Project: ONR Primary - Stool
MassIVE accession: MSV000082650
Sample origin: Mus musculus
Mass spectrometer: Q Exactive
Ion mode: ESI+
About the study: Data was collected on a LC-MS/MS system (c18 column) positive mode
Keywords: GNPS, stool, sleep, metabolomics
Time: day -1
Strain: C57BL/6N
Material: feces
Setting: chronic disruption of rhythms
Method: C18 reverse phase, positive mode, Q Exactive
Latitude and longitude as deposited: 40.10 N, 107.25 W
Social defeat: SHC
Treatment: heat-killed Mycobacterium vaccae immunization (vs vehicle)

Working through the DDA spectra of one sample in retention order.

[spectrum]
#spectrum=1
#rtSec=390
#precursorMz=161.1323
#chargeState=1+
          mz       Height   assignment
    161.1324          100 C12H17+ (precursor)
    119.0856           21     C9H11+
    105.0696           21      C8H9+
    133.1010           20    C10H13+
     91.0541           20      C7H7+
     79.0543           10      C6H7+
     93.0698            8      C7H9+
     67.0545            8      C5H7+
     81.0700            4      C6H9+
    111.9681            3
     92.9536            2
    106.0730            2
    118.9994            2
Result: Ion formula C12H17+; adduct and structure open. (p = 1.00)

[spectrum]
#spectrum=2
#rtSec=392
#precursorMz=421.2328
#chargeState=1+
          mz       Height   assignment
    421.2326          100 C18H39NaO7P+ (precursor)
    146.9817           61 C2H5NaO4P+
    321.1434           36 C12H27NaO6P+
    221.0559           10 C6H15NaO5P+
    157.1834            5
    205.8095            5
    143.8527            4
     79.9883            3
Result: C18H39NaO7P+; most likely C18H39O7P as [M+Na]+. No structure assigned. Likely class: Organic phosphoric acids and derivatives. (p = 0.98).
Ranked candidates for C18H39O7P [M+Na]+: Tri(butoxyethyl)phosphate, CCCCOCCOP(=O)(OCCOCCCC)OCCOCCCC: 0.17 | not listed: 0.83

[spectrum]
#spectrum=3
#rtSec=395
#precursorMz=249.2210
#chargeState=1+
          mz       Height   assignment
    249.2211          100 C17H29O+ (precursor)
     81.0336           46     C5H5O+
     81.0700           39      C6H9+
    151.1116           33   C10H15O+
     69.0701           30      C5H9+
     67.0546           28      C5H7+
     95.0492           15     C6H7O+
    133.1004           12    C10H13+
    121.1012           11     C9H13+
     95.0854           11     C7H11+
     97.1014           11     C7H13+
    105.0695           10      C8H9+
     93.0699            9      C7H9+
     79.0540            8      C6H7+
    226.9588            7
    102.9576            7
     57.9386            7
     77.9021            7
     60.9800            5
Result: Ion formula C17H29O+; adduct and structure open. (p = 1.00)

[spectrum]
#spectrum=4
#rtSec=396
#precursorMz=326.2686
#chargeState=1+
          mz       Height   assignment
    326.2683          100 C19H36NO3+ (precursor)
    298.2731           59 C18H36NO2+
    308.2570           22
    280.2628           13  C18H34NO+
    133.1027            6
    152.0703            6  C8H10NO2+
    209.1860            6
     56.9999            4
Result: Ion formula C19H36NO3+; adduct and structure open. (p = 1.00)

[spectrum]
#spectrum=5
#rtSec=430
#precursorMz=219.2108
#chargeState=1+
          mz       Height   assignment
    121.1012          100     C9H13+
    219.2111           56 C16H27+ (precursor)
    135.1165           54    C10H15+
     67.0546           23      C5H7+
     93.0699           16      C7H9+
    107.0860           15     C8H11+
     95.0855           12     C7H11+
     81.0698           11      C6H9+
    123.1170            9     C9H15+
    154.9744            9
     79.0547            9      C6H7+
     82.9447            8
    135.1077            8
    149.1333            7    C11H17+
     80.8997            6
    105.1116            6
     62.9304            6
Result: Ion formula C16H27+; adduct and structure open. (p = 1.00)

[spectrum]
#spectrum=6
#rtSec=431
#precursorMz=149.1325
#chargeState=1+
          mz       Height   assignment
    149.1328          100 C11H17+ (precursor)
     93.0701           85      C7H9+
    107.0854           69     C8H11+
    121.0285           60
    121.1012           56     C9H13+
     81.0702           26      C6H9+
     79.0544           22      C6H7+
     50.0303           13
     74.9391           12
Result: Ion formula C11H17+; adduct and structure open. (p = 1.00)

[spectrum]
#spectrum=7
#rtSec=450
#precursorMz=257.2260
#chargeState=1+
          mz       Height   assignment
    257.2262          100 C19H29+ (precursor)
    201.1639           20    C15H21+
    147.1163           17    C11H15+
     95.0854           10     C7H11+
    107.0855           10     C8H11+
    149.1321           10    C11H17+
    161.1319           10    C12H17+
    175.1482            9    C13H19+
    109.1015            9     C8H13+
    140.0672            6
    133.1013            6    C10H13+
     91.9120            6
    105.0697            4      C8H9+
     80.9481            4
     81.0705            4      C6H9+
     67.9017            4
Result: Ion formula C19H29+; adduct and structure open. (p = 1.00).
Ranked candidates: Androstane-3,17-diol, CC12CCC3C(CCC4CC(O)CCC43C)C1CCC2O as [M+H-2H2O]+: 0.12 | CC12CCCC1C1CC=C3CC(O)CCC3(C)C1CC2 as [M+H-H2O]+: 0.09 | CC12CCCC=C1CCC1C2CCC2(C)C(O)CCC12 as [M+H-H2O]+: 0.09 | not listed: 0.70

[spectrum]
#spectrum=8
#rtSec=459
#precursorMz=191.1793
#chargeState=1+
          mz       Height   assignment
    191.1791          100 C14H23+ (precursor)
    121.1014           43     C9H13+
     95.0852           42     C7H11+
    135.1166           42    C10H15+
    109.1012           28     C8H13+
    107.0853           27     C8H11+
     69.0701           10      C5H9+
     81.0700            9      C6H9+
     93.0698            9      C7H9+
     90.9480            5
Result: Ion formula C14H23+; adduct and structure open. (p = 1.00)

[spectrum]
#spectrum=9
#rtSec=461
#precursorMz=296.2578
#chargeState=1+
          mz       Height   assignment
    296.2578          100 C18H34NO2+ (precursor)
    278.2470           31  C18H32NO+
     81.0699           16      C6H9+
    268.2629           15  C17H34NO+
     95.0854           13     C7H11+
    266.2476           11  C17H32NO+
     67.0546           10      C5H7+
     69.0702           10      C5H9+
    154.1591            6   C10H20N+
    182.1540            5  C11H20NO+
    172.1693            4  C10H22NO+
     55.0547            3      C4H7+
    250.2526            3   C17H32N+
     83.0857            3     C6H11+
    107.0854            3     C8H11+
     79.8950            3
    174.8968            3
     94.0146            2
     79.8906            2
Result: Ion formula C18H34NO2+; adduct and structure open. (p = 0.97)

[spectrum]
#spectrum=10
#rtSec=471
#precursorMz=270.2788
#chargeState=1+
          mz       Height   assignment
    270.2783          100 C17H36NO+ (precursor)
    158.1543           34   C9H20NO+
     71.0856           26     C5H11+
     57.0703           25      C4H9+
    161.2110            7
    119.8723            6
    186.7722            6
    157.8827            6
Result: C17H36NO+; most likely C17H35NO as [M+H]+. No structure assigned. (p = 0.95).
Ranked candidates for C17H35NO [M+H]+: N,N-bis(2-ethylhexyl)formamide, CCCCC(CC)CN(C=O)CC(CC)CCCC: 0.28 | N,N-dioctylformamide, CCCCCCCCN(C=O)CCCCCCCC: 0.06 | N-octylnonanamide, CCCCCCCCNC(=O)CCCCCCCC: 0.04 | not listed: 0.62

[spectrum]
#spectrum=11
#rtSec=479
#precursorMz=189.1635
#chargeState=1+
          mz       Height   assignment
    189.1637          100 C14H21+ (precursor)
    133.1008           36    C10H13+
    119.0857           26     C9H11+
    147.1172           24    C11H15+
     95.0858           21     C7H11+
    148.0872           16
    105.0695            8      C8H9+
    161.1316            7    C12H17+
    107.0855            7     C8H11+
    109.1000            6
     61.9589            5
    149.0238            5
    130.8250            5
Result: Ion formula C14H21+; adduct and structure open. (p = 1.00)

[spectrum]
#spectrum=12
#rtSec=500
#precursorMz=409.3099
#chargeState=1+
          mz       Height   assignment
     69.0701          100      C5H9+
     83.0857           31     C6H11+
    125.1327           20     C9H17+
     57.0703            9      C4H9+
     95.0855            9     C7H11+
    249.1640            7    C19H21+
    158.8333            6
    183.1153            6
    123.1165            6     C9H15+
    267.1752            6   C19H23O+
    264.0973            6
     76.0096            5
    290.1489            5
    109.1140            5
     73.9127            5
Result: Ion formula C28H41O2+; adduct and structure open. (p = 0.97)

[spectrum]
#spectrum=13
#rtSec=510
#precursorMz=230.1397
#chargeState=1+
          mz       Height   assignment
    230.1400          100 C12H16N5+ (precursor)
    148.0866           13   C8H10N3+
    124.0869           10   C6H10N3+
    149.0817            3    C7H9N4+
    189.1129            2  C10H13N4+
    125.8833            2
    170.9137            2
    111.0827            2
Result: Ion formula C12H16N5+; adduct and structure open. Likely class: Diazines. (p = 1.00)

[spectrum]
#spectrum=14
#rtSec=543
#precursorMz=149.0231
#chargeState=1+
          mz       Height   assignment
    149.0233          100 C8H5O3+ (precursor)
    121.0283           30    C7H5O2+
     80.9478            3
     65.0387            3      C5H5+
Result: Ion formula C8H5O3+; adduct and structure open. (p = 0.99)

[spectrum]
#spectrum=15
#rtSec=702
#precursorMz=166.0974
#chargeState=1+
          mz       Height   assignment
    166.0974          100 C8H12N3O+ (precursor)
     84.0444           48    C4H6NO+
    124.0870           41   C6H10N3+
    115.9639           13
    148.0864           13   C8H10N3+
    125.0819           12
    142.9661           11
    116.9717            5
    149.0704            5   C8H9N2O+
    125.0709            5   C6H9N2O+
     91.9123            3
    126.9620            3
Result: Ion formula C8H12N3O+; adduct and structure open. (p = 1.00)

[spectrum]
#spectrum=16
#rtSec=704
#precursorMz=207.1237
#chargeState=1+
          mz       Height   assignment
    165.1136          100   C8H13N4+
    115.9641           42
    124.0867           34   C6H10N3+
    166.0979           30  C8H12N3O+
    207.1242           30 C10H15N4O+ (precursor)
    148.0868           29   C8H10N3+
     83.0604           21    C4H7N2+
    133.9748            8
    165.0772            5   C7H9N4O+
Result: Ion formula C10H15N4O+; adduct and structure open. (p = 0.95)

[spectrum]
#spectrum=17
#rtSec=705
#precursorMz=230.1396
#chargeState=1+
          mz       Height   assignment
    230.1401          100 C12H16N5+ (precursor)
    148.0868           31   C8H10N3+
    189.1136            8  C10H13N4+
    149.0702            2
    124.0867            2   C6H10N3+
     82.0652            1     C5H8N+
    107.0599            1    C6H7N2+
    213.1138            1  C12H13N4+
Result: C12H16N5+; most likely C12H15N5 as [M+H]+. No structure assigned. Likely class: Diazines. (p = 0.91).
Ranked candidates for C12H15N5 [M+H]+: Cc1cc(Nc2nc(C)cc(C)n2)nc(C)n1 (in silico): 0.06 | Cc1cc(C)nc(Nc2nc(C)cc(C)n2)n1: 0.05 | Cc1cc(Nc2cc(C)nc(C)n2)nc(C)n1: 0.04 | not listed: 0.85

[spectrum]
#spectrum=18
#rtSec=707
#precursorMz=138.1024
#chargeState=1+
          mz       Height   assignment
    138.1023          100 C7H12N3+ (precursor)
     97.0759            5    C5H9N2+
    121.0760            3    C7H9N2+
     56.0499            2     C3H6N+
    132.9582            1
     96.0807            1    C6H10N+
     57.0452            1    C2H5N2+
     80.0495            1     C5H6N+
     72.9373            1
     98.0602            1
     83.0605            1    C4H7N2+
     69.0449            1    C3H5N2+
     96.9376            1
     95.0601            1    C5H7N2+
     67.9351            1
     98.0712            1    C4H8N3+
     98.0963            1    C6H12N+
    114.9479            1
     55.0546            1      C4H7+
    110.0714            1    C5H8N3+
    123.0790            1
     70.0652            1     C4H8N+
Result: Ion formula C7H12N3+; adduct and structure open. (p = 1.00)

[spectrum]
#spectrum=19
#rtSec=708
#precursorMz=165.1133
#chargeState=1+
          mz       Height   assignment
    165.1135          100 C8H13N4+ (precursor)
    148.0867           73   C8H10N3+
     83.0605           72    C4H7N2+
    124.0868           30   C6H10N3+
    107.0603           15    C6H7N2+
    125.0821            8    C5H9N4+
     66.0341            5     C4H4N+
    142.9667            5
    123.0916            4   C7H11N2+
    123.9643            3
    147.0916            3
Result: Ion formula C8H13N4+; adduct and structure open. (p = 1.00)

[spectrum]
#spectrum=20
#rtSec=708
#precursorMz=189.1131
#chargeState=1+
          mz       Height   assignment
    189.1135          100 C10H13N4+ (precursor)
    148.0868           65   C8H10N3+
    107.0603           58    C6H7N2+
    172.0870           10  C10H10N3+
    138.9926            7
     66.0342            6     C4H4N+
    148.9772            3
Result: Ion formula C10H13N4+; adduct and structure open. Possibly formed in the source. (p = 0.99)

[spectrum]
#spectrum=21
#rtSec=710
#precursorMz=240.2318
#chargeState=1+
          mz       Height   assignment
    240.2321          100 C15H30NO+ (precursor)
    198.2217           48   C13H28N+
     69.0702           41      C5H9+
     60.0448           25    C2H6NO+
     83.0855           24     C6H11+
     97.1010           18     C7H13+
    111.1167           17     C8H15+
     55.0547            7      C4H7+
     57.0704            6      C4H9+
    204.1205            4
     65.0079            4
    137.1583            4
Result: Ion formula C15H30NO+; adduct and structure open. (p = 1.00)

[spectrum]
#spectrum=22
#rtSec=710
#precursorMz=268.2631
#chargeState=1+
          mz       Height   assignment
    268.2632          100 C17H34NO+ (precursor)
    226.2522           45   C15H32N+
     69.0701           27      C5H9+
     83.0857           26     C6H11+
     97.1012           21     C7H13+
     60.0448           20    C2H6NO+
     57.0701            8      C4H9+
     55.0546            8      C4H7+
    236.8113            6
    209.7820            6
    187.8902            6
    112.0226            5
     53.0760            4
Result: Ion formula C17H34NO+; adduct and structure open. (p = 1.00)
